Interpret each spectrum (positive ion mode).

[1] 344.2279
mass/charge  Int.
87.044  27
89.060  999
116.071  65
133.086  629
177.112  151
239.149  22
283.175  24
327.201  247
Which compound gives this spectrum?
C14H30O8, seen as [M+NH4]+; assigned to heptaethylene glycol, OCCOCCOCCOCCOCCOCCOCCO. Likely class: Organooxygen compounds. Confidence 0.96. It comes off at 105 s.
Chance of each structure for C14H30O8 [M+NH4]+: 96% heptaethylene glycol, OCCOCCOCCOCCOCCOCCOCCO; 4% other
Peaks: 327.201 C14H31O8+ loss of NH3; 177.112 C8H17O4+ (piece *CCOCCOCCOCCO); 133.086 C6H13O3+ (piece *CCOCCOCCO); 89.060 C4H9O2+ (piece *CCOCCO)

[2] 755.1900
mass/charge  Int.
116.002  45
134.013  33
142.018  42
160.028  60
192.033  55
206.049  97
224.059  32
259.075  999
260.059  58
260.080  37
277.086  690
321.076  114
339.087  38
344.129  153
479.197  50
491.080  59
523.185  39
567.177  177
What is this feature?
Unassigned. It comes off at 97 s.

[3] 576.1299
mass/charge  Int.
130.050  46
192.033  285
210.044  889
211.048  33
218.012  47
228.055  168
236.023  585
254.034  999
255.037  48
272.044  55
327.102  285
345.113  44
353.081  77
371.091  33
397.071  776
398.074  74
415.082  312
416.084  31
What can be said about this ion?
Unknown. It comes off at 87 s.

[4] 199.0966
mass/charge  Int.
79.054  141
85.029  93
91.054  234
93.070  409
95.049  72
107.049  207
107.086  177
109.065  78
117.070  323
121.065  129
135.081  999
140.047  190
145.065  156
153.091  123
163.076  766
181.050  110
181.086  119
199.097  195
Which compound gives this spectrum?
Level 3: related to the [M+H]+ ion of Alyxialactone, CC1C(O)CC2C(CO)C(=O)OCC12, with -H2 (-2.0157 Da). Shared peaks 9, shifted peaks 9. That gives C10H14O4 ([M+H]+). The formula is firmer than the structure. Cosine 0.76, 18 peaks. It comes off at 109 s.
Peaks: 199.097 C10H15O4+ precursor; 181.086 C10H13O3+ loss of H2O; 163.076 C10H11O2+ loss of 2 H2O; 153.091 C9H13O2+ loss of CH2O2; 145.065 C10H9O+ loss of 3 H2O; 135.081 C9H11O+ loss of CH2O2 + H2O; 121.065 C8H9O+ loss of C2H6O3; 117.070 C9H9+ loss of CH6O4; 109.065 C7H9O+ loss of C3H6O3; 107.086 C8H11+ loss of C2H4O4; 107.049 C7H7O+ loss of C3H8O3; 93.070 C7H9+ loss of C3H6O4; 91.054 C7H7+ loss of C3H8O4; 79.054 C6H7+ loss of C4H8O4

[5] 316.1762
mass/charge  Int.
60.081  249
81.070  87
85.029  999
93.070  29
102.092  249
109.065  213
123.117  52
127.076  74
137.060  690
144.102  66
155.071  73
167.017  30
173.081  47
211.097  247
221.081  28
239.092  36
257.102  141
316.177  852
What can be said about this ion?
acylcarnitine; CAR 8:2;O2; C15H25NO6; [M+H]+. It comes off at 110 s.
Peaks: 316.177 C15H26NO6+ precursor; 257.102 C12H17O6+ loss of C3H9N; 211.097 C11H15O4+ loss of C4H11NO2; 173.081 C8H13O4+ loss of C7H13NO2; 155.071 C8H11O3+ loss of C7H15NO3; 144.102 C7H14NO2+ loss of C8H12O4; 137.060 C8H9O2+ loss of C7H17NO4; 127.076 C7H11O2+ loss of C8H15NO4; 123.117 C9H15+ loss of C6H11NO6; 109.065 C7H9O+; 102.092 C5H12NO+; 85.029 C4H5O2+; 81.070 C6H9+; 60.081 C3H10N+

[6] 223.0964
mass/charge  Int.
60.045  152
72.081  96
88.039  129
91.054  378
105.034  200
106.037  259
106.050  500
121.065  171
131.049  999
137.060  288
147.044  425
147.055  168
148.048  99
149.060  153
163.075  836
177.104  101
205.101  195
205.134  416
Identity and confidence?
Composition C12H15O4+; not identified further. May be an in-source fragment. Confidence 0.98. It comes off at 93 s.
Peaks: 163.075 C10H11O2+ loss of C2H4O2; 149.060 C9H9O2+ loss of C3H6O2; 147.044 C9H7O2+ loss of C3H8O2; 137.060 C8H9O2+ loss of C4H6O2; 131.049 C9H7O+ loss of C3H8O3; 121.065 C8H9O+ loss of C4H6O3; 105.034 C7H5O+ loss of C5H10O3; 91.054 C7H7+ loss of C5H8O4

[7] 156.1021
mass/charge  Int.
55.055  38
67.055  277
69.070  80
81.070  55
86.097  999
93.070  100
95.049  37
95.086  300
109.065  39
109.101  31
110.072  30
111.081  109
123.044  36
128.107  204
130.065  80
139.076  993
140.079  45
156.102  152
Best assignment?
Composition C8H14NO2+; not identified further. Confidence 1.00. It comes off at 109 s.
Peaks: 156.102 C8H14NO2+ precursor; 139.076 C8H11O2+ loss of NH3; 111.081 C7H11O+ loss of CH3NO; 95.086 C7H11+ loss of CH3NO2; 93.070 C7H9+ loss of CH5NO2; 81.070 C6H9+ loss of C2H5NO2; 69.070 C5H9+ loss of C3H5NO2; 67.055 C5H7+ loss of C3H7NO2

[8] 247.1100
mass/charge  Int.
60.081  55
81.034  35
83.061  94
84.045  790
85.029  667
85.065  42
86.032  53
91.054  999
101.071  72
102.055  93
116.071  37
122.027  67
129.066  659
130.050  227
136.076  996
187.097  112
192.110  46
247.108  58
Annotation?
Likely formula C13H14N2O3 ([M+H]+, ion C13H15N2O3+). Confidence 0.92. It comes off at 110 s.
Chance of each structure: 8% Phenylacetylglutamine, NC(=O)CCC(NC(=O)Cc1ccccc1)C(=O)O as [M+H-H2O]+; 5% Antineoplaston A10, O=C1CCC(NC(=O)Cc2ccccc2)C(=O)N1 as [M+H]+; 87% other
Peaks: 247.108 C13H15N2O3+ precursor; 136.076 C8H10NO+ loss of C5H5NO2; 130.050 C5H8NO3+ loss of C8H7N; 129.066 C5H9N2O2+ loss of C8H6O; 102.055 C4H8NO2+ loss of C9H7NO; 101.071 C4H9N2O+ loss of C9H6O2; 91.054 C7H7+ loss of C6H8N2O3; 85.065 C5H9O+ loss of C8H6N2O2; 85.029 C4H5O2+ loss of C9H10N2O; 84.045 C4H6NO+ loss of C9H9NO2; 83.061 C4H7N2+ loss of C9H8O3; 60.081 C3H10N+ loss of C10H5NO3

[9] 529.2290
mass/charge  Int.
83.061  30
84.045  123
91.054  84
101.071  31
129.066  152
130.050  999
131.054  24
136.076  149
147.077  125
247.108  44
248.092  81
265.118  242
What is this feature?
Composition C26H33N4O8+; not identified further. Likely class: Carboxylic acids and derivatives. Confidence 1.00. It comes off at 87 s.
Chance of each structure for C13H16N2O4 [2M+H]+: 30% Phenylacetylglutamine, NC(=O)CCC(NC(=O)Cc1ccccc1)C(=O)O; 70% other
Peaks: 265.118 C13H17N2O4+; 248.092 C13H14NO4+; 247.108 C13H15N2O3+; 147.077 C5H11N2O3+; 136.076 C8H10NO+; 130.050 C5H8NO3+; 129.066 C5H9N2O2+; 91.054 C7H7+; 84.045 C4H6NO+

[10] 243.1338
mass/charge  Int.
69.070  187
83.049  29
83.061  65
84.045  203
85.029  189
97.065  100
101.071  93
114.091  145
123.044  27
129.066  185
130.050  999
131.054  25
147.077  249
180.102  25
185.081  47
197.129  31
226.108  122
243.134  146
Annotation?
Likely formula C11H18N2O4 ([M+H]+, ion C11H19N2O4+). Likely class: Carboxylic acids and derivatives. Confidence 0.74. It comes off at 88 s.
Peaks: 243.134 C11H19N2O4+ precursor; 226.108 C11H16NO4+ loss of NH3; 185.081 C9H13O4+ loss of C2H6N2; 147.077 C5H11N2O3+ loss of C6H8O; 130.050 C5H8NO3+ loss of C6H11NO; 129.066 C5H9N2O2+ loss of C6H10O2; 114.091 C6H12NO+ loss of C5H7NO3; 101.071 C4H9N2O+ loss of C7H10O3; 97.065 C6H9O+ loss of C5H10N2O3; 85.029 C4H5O2+ loss of C7H14N2O2; 84.045 C4H6NO+ loss of C7H13NO3; 83.061 C4H7N2+ loss of C7H12O4; 69.070 C5H9+ loss of C6H10N2O4

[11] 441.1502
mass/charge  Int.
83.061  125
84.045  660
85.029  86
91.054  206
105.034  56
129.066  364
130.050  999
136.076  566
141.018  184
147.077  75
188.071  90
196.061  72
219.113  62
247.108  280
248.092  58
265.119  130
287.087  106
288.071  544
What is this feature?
Likely formula C19H24N2O10 ([M+H]+, ion C19H25N2O10+). Likely class: Carboxylic acids and derivatives. Confidence 0.98. It comes off at 84 s.
Chance of each structure for C19H24N2O10 [M+H]+: 13% NC(=O)CCC(NC(=O)Cc1ccccc1)C(=O)OC1OC(C(=O)O)C(O)C(O)C1O (in silico); 87% other
Peaks: 288.071 C11H14NO8+ loss of C8H11NO2; 287.087 C11H15N2O7+ loss of C8H10O3; 265.119 C13H17N2O4+ loss of C6H8O6; 248.092 C13H14NO4+ loss of C6H11NO6; 247.108 C13H15N2O3+ loss of C6H10O7; 219.113 C12H15N2O2+; 196.061 C9H10NO4+; 188.071 C11H10NO2+; 147.077 C5H11N2O3+; 141.018 C6H5O4+; 136.076 C8H10NO+; 130.050 C5H8NO3+; 129.066 C5H9N2O2+; 105.034 C7H5O+; 91.054 C7H7+; 85.029 C4H5O2+; 84.045 C4H6NO+; 83.061 C4H7N2+

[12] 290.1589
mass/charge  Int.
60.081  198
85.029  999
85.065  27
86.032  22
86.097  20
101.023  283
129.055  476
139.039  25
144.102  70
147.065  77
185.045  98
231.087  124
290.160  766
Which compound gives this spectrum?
Level 3: CAR 6:1;O2 | C13H23NO6 | [M+H]+. Only the carbons, unsaturation and extra oxygens of the chain are known. It comes off at 90 s.
Peaks: 290.160 C13H24NO6+ precursor; 231.087 C10H15O6+ loss of C3H9N; 147.065 C6H11O4+ loss of C7H13NO2; 144.102 C7H14NO2+ loss of C6H10O4; 129.055 C6H9O3+ loss of C7H15NO3; 101.023 C4H5O3+ loss of C9H19NO3; 85.029 C4H5O2+; 60.081 C3H10N+

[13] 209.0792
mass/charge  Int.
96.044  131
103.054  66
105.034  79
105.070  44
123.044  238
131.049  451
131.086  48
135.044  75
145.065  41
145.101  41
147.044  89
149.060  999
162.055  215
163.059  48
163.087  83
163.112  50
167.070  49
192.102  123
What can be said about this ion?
Composition C11H13O4+; not identified further. Confidence 0.92. It comes off at 87 s.
Peaks: 167.070 C9H11O3+ loss of C2H2O; 149.060 C9H9O2+ loss of C2H4O2; 147.044 C9H7O2+ loss of C2H6O2; 145.065 C10H9O+ loss of CH2O2 + H2O; 135.044 C8H7O2+ loss of C3H6O2; 131.086 C10H11+ loss of CH2O4; 131.049 C9H7O+ loss of C2H6O3; 123.044 C7H7O2+ loss of C4H6O2; 105.070 C8H9+ loss of C3H4O4; 105.034 C7H5O+ loss of C4H8O3; 103.054 C8H7+ loss of C3H6O4

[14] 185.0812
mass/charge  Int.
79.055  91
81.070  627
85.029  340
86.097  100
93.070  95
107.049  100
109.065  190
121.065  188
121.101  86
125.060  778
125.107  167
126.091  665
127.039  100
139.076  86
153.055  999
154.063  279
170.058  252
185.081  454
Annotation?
Composition C9H13O4+; not identified further. Confidence 1.00. It comes off at 106 s.
Peaks: 185.081 C9H13O4+ precursor; 170.058 C8H10O4+•; 154.063 C8H10O3+•; 153.055 C8H9O3+ loss of CH4O; 139.076 C8H11O2+ loss of CH2O2; 127.039 C6H7O3+ loss of C3H6O; 125.060 C7H9O2+ loss of C2H4O2; 121.065 C8H9O+ loss of CH2O2 + H2O; 109.065 C7H9O+ loss of C2H4O3; 107.049 C7H7O+ loss of C2H6O3; 93.070 C7H9+ loss of C2H4O4; 85.029 C4H5O2+ loss of C5H8O2; 81.070 C6H9+ loss of C3H4O4; 79.055 C6H7+ loss of C3H6O4

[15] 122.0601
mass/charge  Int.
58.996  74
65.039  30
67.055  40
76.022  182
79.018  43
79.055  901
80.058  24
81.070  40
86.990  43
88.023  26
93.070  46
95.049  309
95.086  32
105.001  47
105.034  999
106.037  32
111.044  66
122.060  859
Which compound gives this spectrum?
Composition C7H8NO+; not identified further. Likely class: Benzene and substituted derivatives. Confidence 1.00. It comes off at 86 s.
Peaks: 122.060 C7H8NO+ precursor; 105.034 C7H5O+ loss of NH3; 95.049 C6H7O+ loss of HCN; 79.055 C6H7+ loss of HNCO; 79.018 C5H3O+ loss of C2H5N; 67.055 C5H7+ loss of C2HNO

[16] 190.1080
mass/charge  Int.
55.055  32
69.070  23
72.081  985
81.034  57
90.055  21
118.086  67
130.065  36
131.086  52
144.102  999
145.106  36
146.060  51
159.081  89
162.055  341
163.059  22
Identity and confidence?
Composition C8H16NO4+; not identified further. Likely class: Carboxylic acids and derivatives. Confidence 1.00. It comes off at 92 s.
Peaks: 144.102 C7H14NO2+ loss of CH2O2; 118.086 C5H12NO2+ loss of C3H4O2; 81.034 C5H5O+ loss of C3H11NO3; 72.081 C4H10N+ loss of C4H6O4

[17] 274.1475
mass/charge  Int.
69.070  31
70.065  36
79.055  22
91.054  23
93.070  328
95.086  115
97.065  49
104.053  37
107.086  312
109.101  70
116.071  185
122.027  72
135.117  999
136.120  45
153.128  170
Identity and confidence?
Likely formula C13H23NO3S ([M+H]+, ion C13H24NO3S+). Confidence 0.79. It comes off at 107 s.
Chance of each structure for C13H23NO3S [M+H]+: 6% CC1(O)CC2C(CC1SCC(N)C(=O)O)C2(C)C; 5% CC1CCC(C(C)(C)SCC(N)C(=O)O)C(=O)C1; 89% other
Peaks: 153.128 C10H17O+ loss of C3H7NO2S; 135.117 C10H15+ loss of C3H9NO3S; 122.027 C3H8NO2S+ loss of C10H16O; 116.071 C5H10NO2+ loss of C8H14OS; 109.101 C8H13+ loss of C5H11NO3S; 107.086 C8H11+ loss of C5H13NO3S; 97.065 C6H9O+ loss of C7H15NO2S; 95.086 C7H11+ loss of C6H13NO3S; 93.070 C7H9+ loss of C6H15NO3S

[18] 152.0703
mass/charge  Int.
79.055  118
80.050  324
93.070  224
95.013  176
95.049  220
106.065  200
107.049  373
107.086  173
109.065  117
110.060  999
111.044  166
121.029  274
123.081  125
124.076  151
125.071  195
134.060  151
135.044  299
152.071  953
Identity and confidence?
Composition C8H10NO2+; not identified further. Confidence 0.99. It comes off at 87 s.
Peaks: 152.071 C8H10NO2+ precursor; 135.044 C8H7O2+ loss of NH3; 134.060 C8H8NO+ loss of H2O; 124.076 C7H10NO+ loss of CO; 121.029 C7H5O2+ loss of CH5N; 111.044 C6H7O2+ loss of C2H3N; 110.060 C6H8NO+ loss of C2H2O; 109.065 C7H9O+ loss of HNCO; 107.049 C7H7O+ loss of CH3NO; 106.065 C7H8N+ loss of CH2O2; 95.049 C6H7O+ loss of C2H3NO; 95.013 C5H3O2+ loss of C3H7N; 93.070 C7H9+ loss of CHNO2; 80.050 C5H6N+ loss of C3H4O2; 79.055 C6H7+ loss of C2H3NO2

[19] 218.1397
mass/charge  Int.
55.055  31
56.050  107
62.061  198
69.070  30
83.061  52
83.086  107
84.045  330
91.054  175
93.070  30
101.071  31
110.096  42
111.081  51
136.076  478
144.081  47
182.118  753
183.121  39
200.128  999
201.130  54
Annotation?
Composition C10H20NO4+; not identified further. Confidence 1.00. It comes off at 101 s.
Peaks: 200.128 C10H18NO3+ loss of H2O; 182.118 C10H16NO2+ loss of 2 H2O; 136.076 C8H10NO+ loss of C2H10O3; 111.081 C7H11O+ loss of C3H9NO3; 110.096 C7H12N+ loss of C3H8O4; 91.054 C7H7+ loss of C3H13NO4; 84.045 C4H6NO+ loss of C6H14O3; 83.086 C6H11+ loss of C4H9NO4; 62.061 C2H8NO+ loss of C8H12O3; 56.050 C3H6N+ loss of C7H14O4

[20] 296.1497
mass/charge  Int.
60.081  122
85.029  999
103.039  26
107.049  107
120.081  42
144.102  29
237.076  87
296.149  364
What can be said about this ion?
Composition C15H22NO5+; not identified further. Likely class: Fatty Acyls. Confidence 1.00. It comes off at 93 s.
Peaks: 296.149 C15H22NO5+ precursor; 237.076 C12H13O5+ loss of C3H9N; 120.081 C8H10N+ loss of C7H12O5; 107.049 C7H7O+ loss of C8H15NO4; 85.029 C4H5O2+; 60.081 C3H10N+

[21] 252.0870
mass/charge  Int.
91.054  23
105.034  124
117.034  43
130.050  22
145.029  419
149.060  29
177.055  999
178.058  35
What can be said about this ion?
Composition C12H14NO5+; not identified further. Confidence 1.00. It comes off at 109 s.
Peaks: 177.055 C10H9O3+ loss of C2H5NO2; 145.029 C9H5O2+ loss of C3H9NO3; 117.034 C8H5O+ loss of C4H9NO4; 105.034 C7H5O+ loss of C5H9NO4

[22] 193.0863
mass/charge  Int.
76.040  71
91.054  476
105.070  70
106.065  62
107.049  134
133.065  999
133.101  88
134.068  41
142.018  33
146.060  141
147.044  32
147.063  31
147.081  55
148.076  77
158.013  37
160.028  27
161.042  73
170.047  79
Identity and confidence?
Composition C11H13O3+; not identified further. Confidence 1.00. It comes off at 105 s.
Peaks: 147.081 C10H11O+ loss of CH2O2; 133.065 C9H9O+ loss of C2H4O2; 107.049 C7H7O+ loss of C4H6O2; 105.070 C8H9+ loss of C3H4O3; 91.054 C7H7+ loss of C4H6O3

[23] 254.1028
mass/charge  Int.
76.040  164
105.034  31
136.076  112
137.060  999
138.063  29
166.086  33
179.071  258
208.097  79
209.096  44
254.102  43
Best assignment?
Likely formula C12H15NO5 ([M+H]+, ion C12H16NO5+). Likely class: Carboxylic acids and derivatives. Confidence 0.98. It comes off at 90 s.
Peaks: 254.102 C12H16NO5+ precursor; 208.097 C11H14NO3+ loss of CH2O2; 179.071 C10H11O3+ loss of C2H5NO2; 137.060 C8H9O2+ loss of C4H7NO3; 136.076 C8H10NO+ loss of C4H6O4; 76.040 C2H6NO2+ loss of C10H10O3

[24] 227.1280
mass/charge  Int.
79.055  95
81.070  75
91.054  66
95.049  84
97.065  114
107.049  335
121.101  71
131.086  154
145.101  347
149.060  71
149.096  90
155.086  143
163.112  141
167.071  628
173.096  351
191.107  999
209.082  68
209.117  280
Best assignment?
Composition C12H19O4+; not identified further. Confidence 1.00. It comes off at 111 s.
Peaks: 209.117 C12H17O3+ loss of H2O; 191.107 C12H15O2+ loss of 2 H2O; 173.096 C12H13O+ loss of 3 H2O; 167.071 C9H11O3+ loss of C3H8O; 163.112 C11H15O+ loss of CH2O2 + H2O; 155.086 C12H11+ loss of H8O4; 149.096 C10H13O+ loss of C2H6O3; 149.060 C9H9O2+ loss of C3H10O2; 145.101 C11H13+ loss of CH6O4; 131.086 C10H11+ loss of C2H8O4; 121.101 C9H13+ loss of C3H6O4; 107.049 C7H7O+ loss of C5H12O3; 97.065 C6H9O+ loss of C6H10O3; 95.049 C6H7O+ loss of C6H12O3; 91.054 C7H7+ loss of C5H12O4; 81.070 C6H9+ loss of C6H10O4; 79.055 C6H7+ loss of C6H12O4

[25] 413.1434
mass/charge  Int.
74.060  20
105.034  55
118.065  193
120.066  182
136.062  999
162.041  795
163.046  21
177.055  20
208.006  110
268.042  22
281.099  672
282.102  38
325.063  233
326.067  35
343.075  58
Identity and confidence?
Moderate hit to N6-Threonylcarbamoyladenosine, CC(O)C(NC(=O)Nc1ncnc2c1ncn2C1OC(CO)C(O)C1O)C(=O)O; C15H20N6O8 as [M+H]+. The formula is firmer than the structure. (Nucleosides, nucleotides, and analogues / Purine nucleosides). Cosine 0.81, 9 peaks. It comes off at 91 s.
Peaks: 281.099 C10H13N6O4+ loss of C5H8O4; 162.041 C6H4N5O+; 136.062 C5H6N5+; 120.066 C4H10NO3+; 74.060 C3H8NO+

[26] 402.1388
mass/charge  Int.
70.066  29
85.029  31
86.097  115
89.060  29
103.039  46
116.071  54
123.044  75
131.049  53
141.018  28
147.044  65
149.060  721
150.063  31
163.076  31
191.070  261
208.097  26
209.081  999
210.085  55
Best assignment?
Likely formula C17H20O10 ([M+NH4]+, ion C17H24NO10+). Confidence 0.97. It comes off at 106 s.
Peaks: 209.081 C11H13O4+ loss of C6H11NO6; 191.070 C11H11O3+; 149.060 C9H9O2+; 147.044 C9H7O2+; 131.049 C9H7O+; 123.044 C7H7O2+; 103.039 C4H7O3+

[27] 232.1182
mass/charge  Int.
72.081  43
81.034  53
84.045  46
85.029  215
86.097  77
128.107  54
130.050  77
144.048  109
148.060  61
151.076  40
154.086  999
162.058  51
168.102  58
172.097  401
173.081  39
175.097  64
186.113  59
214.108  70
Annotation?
Likely formula C10H17NO5 ([M+H]+, ion C10H18NO5+). Likely class: Carboxylic acids and derivatives. Confidence 0.94. It comes off at 84 s.
Peaks: 214.108 C10H16NO4+ loss of H2O; 186.113 C9H16NO3+ loss of CH2O2; 175.097 C8H15O4+ loss of C2H3NO; 172.097 C8H14NO3+ loss of C2H4O2; 168.102 C9H14NO2+ loss of CH2O2 + H2O; 154.086 C8H12NO2+ loss of C2H6O3; 151.076 C9H11O2+ loss of CH7NO3; 148.060 C5H10NO4+ loss of C5H8O; 130.050 C5H8NO3+ loss of C5H10O2; 128.107 C7H14NO+ loss of C3H4O4; 86.097 C5H12N+ loss of C5H6O5; 85.029 C4H5O2+ loss of C6H13NO3; 84.045 C4H6NO+ loss of C6H12O4; 81.034 C5H5O+ loss of C5H13NO4; 72.081 C4H10N+ loss of C6H8O5

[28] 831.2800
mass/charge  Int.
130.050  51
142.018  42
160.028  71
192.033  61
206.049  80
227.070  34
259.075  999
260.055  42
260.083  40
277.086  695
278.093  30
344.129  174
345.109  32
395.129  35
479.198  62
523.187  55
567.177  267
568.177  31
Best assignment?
Not annotated. It comes off at 103 s.

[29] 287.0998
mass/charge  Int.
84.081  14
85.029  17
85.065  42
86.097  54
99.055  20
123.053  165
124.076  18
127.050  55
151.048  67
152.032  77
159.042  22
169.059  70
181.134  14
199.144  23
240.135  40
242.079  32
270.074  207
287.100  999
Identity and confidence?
C13H16N2O4, seen as [M+Na]+; assigned to Phenylacetylglutamine, NC(=O)CCC(NC(=O)Cc1ccccc1)C(=O)O. Likely class: Carboxylic acids and derivatives. Confidence 0.92. It comes off at 96 s.
Chance of each structure for C13H16N2O4 [M+Na]+: 92% Phenylacetylglutamine, NC(=O)CCC(NC(=O)Cc1ccccc1)C(=O)O; 8% other
Peaks: 287.100 C13H16N2NaO4+ precursor; 270.074 C13H13NNaO4+ loss of NH3; 242.079 C12H13NNaO3+ loss of CH3NO; 169.059 C5H10N2NaO3+ loss of C8H6O; 159.042 C8H8NaO2+ loss of C5H8N2O2; 152.032 C5H7NNaO3+ loss of C8H9NO; 151.048 C5H8N2NaO2+ loss of C8H8O2; 127.050 C5H7N2O2+ loss of C8H9NaO2; 124.076 C7H10NO+ loss of C6H6NNaO3; 123.053 C4H8N2NaO+ loss of C9H8O3; 99.055 C4H7N2O+ loss of C9H9NaO3; 86.097 C5H12N+; 85.065 C5H9O+; 85.029 C4H5O2+; 84.081 C5H10N+

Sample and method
Sample origin: Homo sapiens
MS platform: Q Exactive
This injection: extract: methanol; material: urine; method: C18 positive ESI, Q Exactive; clinical group: healthy
Project: Amerindians UrbanizationGradient
Tags: feces, urine, skin, urban
